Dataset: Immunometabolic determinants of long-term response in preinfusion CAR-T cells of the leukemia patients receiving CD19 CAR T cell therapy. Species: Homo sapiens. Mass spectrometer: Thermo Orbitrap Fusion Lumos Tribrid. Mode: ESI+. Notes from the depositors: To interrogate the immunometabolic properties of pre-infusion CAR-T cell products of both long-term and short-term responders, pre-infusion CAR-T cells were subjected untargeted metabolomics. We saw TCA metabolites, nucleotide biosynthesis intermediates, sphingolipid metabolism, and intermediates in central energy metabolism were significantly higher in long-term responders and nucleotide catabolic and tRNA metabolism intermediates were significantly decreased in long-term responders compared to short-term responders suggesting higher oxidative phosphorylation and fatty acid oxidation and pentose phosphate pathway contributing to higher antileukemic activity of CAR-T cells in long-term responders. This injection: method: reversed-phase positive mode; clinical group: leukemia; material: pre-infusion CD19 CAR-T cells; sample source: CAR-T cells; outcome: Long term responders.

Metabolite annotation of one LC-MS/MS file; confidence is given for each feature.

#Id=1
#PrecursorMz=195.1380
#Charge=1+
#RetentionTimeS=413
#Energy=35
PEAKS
137.0960,1.000 = C9H13O+ (loss of C3H6O)
121.1011,0.379 = C9H13+ (loss of C3H6O2)
195.1380,0.336 = C12H19O2+ (precursor)
95.0490,0.221 = C6H7O+ (loss of C6H12O)
93.0697,0.209 = C7H9+ (loss of C5H10O2)
177.1275,0.187 = C12H17O+ (loss of H2O)
109.1010,0.183 = C8H13+ (loss of C4H6O2)
67.0541,0.157 = C5H7+ (loss of C7H12O2)
119.0855,0.138 = C9H11+ (loss of C3H8O2)
135.1168,0.122 = C10H15+ (loss of C2H4O2)
149.1325,0.105 = C11H17+ (loss of CH2O2)
107.0854,0.104 = C8H11+ (loss of C4H8O2)
111.0803,0.103 = C7H11O+ (loss of C5H8O)
85.0647,0.091 = C5H9O+ (loss of C7H10O)
Assignment: Composition C12H19O2+; not identified further.

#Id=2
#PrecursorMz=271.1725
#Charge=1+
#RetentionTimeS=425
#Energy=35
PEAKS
93.0366,1.000 = C3H9OS+ (loss of C12H18O)
75.0260,0.622 = C3H7S+ (loss of C12H20O2)
253.1622,0.455 = C15H25OS+ (loss of H2O)
271.1728,0.195 = C15H27O2S+ (precursor)
95.0855,0.191 = C7H11+ (loss of C8H16O2S)
161.1323,0.175 = C12H17+ (loss of C3H10O2S)
81.0697,0.132 = C6H9+ (loss of C9H18O2S)
93.0698,0.127 = C7H9+ (loss of C8H18O2S)
107.0856,0.124 = C8H11+ (loss of C7H16O2S)
171.0839,0.121 = C9H15OS+ (loss of C6H12O)
157.0682,0.108 = C8H13OS+ (loss of C7H14O)
211.1154,0.101 = C12H19OS+ (loss of C3H8O)
133.1013,0.099 = C10H13+ (loss of C5H14O2S)
119.0857,0.091 = C9H11+ (loss of C6H16O2S)
Assignment: Formula only (level 4): ion C15H27O2S+; adduct uncertain.

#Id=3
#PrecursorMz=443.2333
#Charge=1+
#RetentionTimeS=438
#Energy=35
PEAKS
443.2331,1.000 = C28H31N2O3+ (precursor)
399.1706,0.119 = C25H23N2O3+ (loss of C3H8)
413.1863,0.018 = C26H25N2O3+ (loss of C2H6)
415.2002,0.008
146.9473,0.005
94.9360,0.005
Assignment: Composition C28H31N2O3+; not identified further. Class: Benzopyrans.

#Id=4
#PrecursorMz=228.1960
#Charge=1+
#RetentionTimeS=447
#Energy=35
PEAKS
95.0855,1.000 = C7H11+ (loss of C6H15NO2)
109.1012,0.578 = C8H13+ (loss of C5H13NO2)
81.0698,0.481 = C6H9+ (loss of C7H17NO2)
175.1485,0.456 = C13H19+ (loss of 2 H2O + NH3)
67.0542,0.376 = C5H7+ (loss of C8H19NO2)
55.0542,0.312 = C4H7+ (loss of C9H19NO2)
83.0855,0.275 = C6H11+ (loss of C7H15NO2)
97.1011,0.188 = C7H13+ (loss of C6H13NO2)
193.1591,0.188 = C13H21O+ (loss of H2O + NH3)
69.0698,0.158 = C5H9+ (loss of C8H17NO2)
93.0699,0.153 = C7H9+ (loss of C6H17NO2)
133.1012,0.132 = C10H13+ (loss of C3H13NO2)
119.9752,0.123
119.0856,0.108 = C9H11+ (loss of C4H15NO2)
Assignment: Composition C13H26NO2+; not identified further. Class: Fatty Acyls.

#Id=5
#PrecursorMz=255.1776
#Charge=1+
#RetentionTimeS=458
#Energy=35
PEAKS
93.0367,1.000 = C3H9OS+ (loss of C12H18)
75.0261,0.970 = C3H7S+ (loss of C12H20O)
255.1777,0.783 = C15H27OS+ (precursor)
145.0681,0.271 = C7H13OS+ (loss of C8H14)
159.0837,0.206 = C8H15OS+ (loss of C7H12)
116.0527,0.199
237.1672,0.194 = C15H25S+ (loss of H2O)
93.0699,0.130 = C7H9+ (loss of C8H18OS)
81.0699,0.121 = C6H9+ (loss of C9H18OS)
173.0994,0.120 = C9H17OS+ (loss of C6H10)
213.1307,0.117 = C12H21OS+ (loss of C3H6)
79.0543,0.115 = C6H7+ (loss of C9H20OS)
121.1013,0.103 = C9H13+ (loss of C6H14OS)
155.0888,0.100 = C9H15S+ (loss of C6H12O)
Assignment: Formula only (level 4): ion C15H27OS+; adduct uncertain.

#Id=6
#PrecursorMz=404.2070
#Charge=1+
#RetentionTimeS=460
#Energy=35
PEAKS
105.0698,1.000 = C8H9+
121.0647,0.499 = C8H9O+
93.0697,0.098 = C7H9+
69.0334,0.081 = C4H5O+
267.1230,0.066 = C14H19O5+ (loss of C8H11NO)
387.1807,0.066 = C22H27O6+ (loss of NH3)
147.0653,0.060 = C6H11O4+
129.0545,0.049 = C6H9O3+
111.0439,0.043 = C6H7O2+
83.0490,0.031
Assignment: C22H30NO6+; most likely C22H26O6 as [M+NH4]+. No structure assigned.
Chance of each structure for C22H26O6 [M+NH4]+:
  Cc1ccc(C2OC3COC(c4ccc(C)cc4)OC3C(C(O)CO)O2)cc1 35%
  Cc1ccc(C2OCC(C(O)C(O)C3COC(c4ccc(C)cc4)O3)O2)cc1 9%
  Cc1ccccc1C1OC2COC(c3ccccc3C)OC2C(C(O)CO)O1 4%
  Cc1ccc(C2OCC(C3OC(c4ccc(C)cc4)OC3C(O)CO)O2)cc1 3%
  none of these 49%

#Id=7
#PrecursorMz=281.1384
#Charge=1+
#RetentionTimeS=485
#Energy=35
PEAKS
135.0802,1.000 = C9H11O+ (loss of C6H10O4)
107.0854,0.826 = C8H11+ (loss of C7H10O5)
75.0259,0.503
93.0364,0.440
69.0333,0.344 = C4H5O+
263.1828,0.197
85.0282,0.145 = C4H5O2+ (loss of C11H16O3)
91.0541,0.128 = C7H7+ (loss of C8H14O5)
57.0333,0.126 = C3H5O+
119.0853,0.113 = C9H11+ (loss of C6H10O5)
111.0439,0.113 = C6H7O2+ (loss of C9H14O3)
105.0698,0.113 = C8H9+ (loss of C7H12O5)
61.0282,0.111 = C2H5O2+
83.0489,0.108 = C5H7O+ (loss of C10H14O4)
Assignment: Composition C15H21O5+; not identified further.

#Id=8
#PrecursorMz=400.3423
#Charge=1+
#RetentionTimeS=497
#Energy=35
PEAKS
400.3424,1.000 = C23H46NO4+ (precursor)
85.0282,0.860 = C4H5O2+
341.2688,0.078 = C20H37O4+ (loss of C3H9N)
144.1019,0.037 = C7H14NO2+
Assignment: Fragments are those of a acylcarnitine. Mass fits CAR 16:0, C23H45NO4, as [M+H]+. Branching and the place of the chain on the backbone are not determined.

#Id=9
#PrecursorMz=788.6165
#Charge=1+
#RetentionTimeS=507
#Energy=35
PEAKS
184.0737,1.000 = C5H15NO4P+
788.6145,0.240 = C44H87NO8P+ (precursor)
125.0000,0.064 = C2H6O4P+
185.0771,0.060
86.0965,0.055 = C5H12N+
Assignment: [M+H]+ of PC 36:1, C44H86NO8P (rule-based lipid annotation).

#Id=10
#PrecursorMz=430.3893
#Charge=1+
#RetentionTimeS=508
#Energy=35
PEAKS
430.3892,1.000 = C25H52NO4+ (precursor)
174.1489,0.524 = C9H20NO2+
297.2792,0.307 = C19H37O2+ (loss of C6H15NO2)
156.1384,0.203 = C9H18NO+
98.0964,0.162 = C6H12N+
116.1070,0.059 = C6H14NO+
95.0855,0.041 = C7H11+
81.0698,0.035 = C6H9+
71.0855,0.030 = C5H11+
114.0913,0.029 = C6H12NO+
138.1276,0.018
109.1012,0.017
85.1012,0.016
Assignment: C25H52NO4+; most likely C25H51NO4 as [M+H]+. No structure assigned. Class: Fatty Acyls.
Chance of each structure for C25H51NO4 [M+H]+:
  CCCCCCCCCCCCCCCC(=O)OC(C)CN(CC(C)O)CC(C)O (in silico) 19%
  none of these 81%

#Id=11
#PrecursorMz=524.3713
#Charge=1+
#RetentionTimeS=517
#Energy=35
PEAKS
184.0736,1.000 = C5H15NO4P+
524.3717,0.772 = C26H55NO7P+ (precursor)
104.1070,0.603 = C5H14NO+
86.0964,0.139 = C5H12N+
506.3609,0.096 = C26H53NO6P+ (loss of H2O)
124.9999,0.061 = C2H6O4P+
Assignment: LPC 18:0, C26H54NO7P, [M+H]+; lysophosphatidylcholine by its class-specific fragments. Branching and the place of the chain on the backbone are not determined.

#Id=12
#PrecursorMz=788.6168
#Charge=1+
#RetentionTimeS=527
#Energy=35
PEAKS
184.0736,1.000 = C5H15NO4P+
788.6143,0.233 = C44H87NO8P+ (precursor)
124.9999,0.062 = C2H6O4P+
185.0772,0.057
86.0964,0.053 = C5H12N+
Assignment: Fragments are those of a phosphatidylcholine. Mass fits PC 36:1, C44H86NO8P, as [M+H]+.
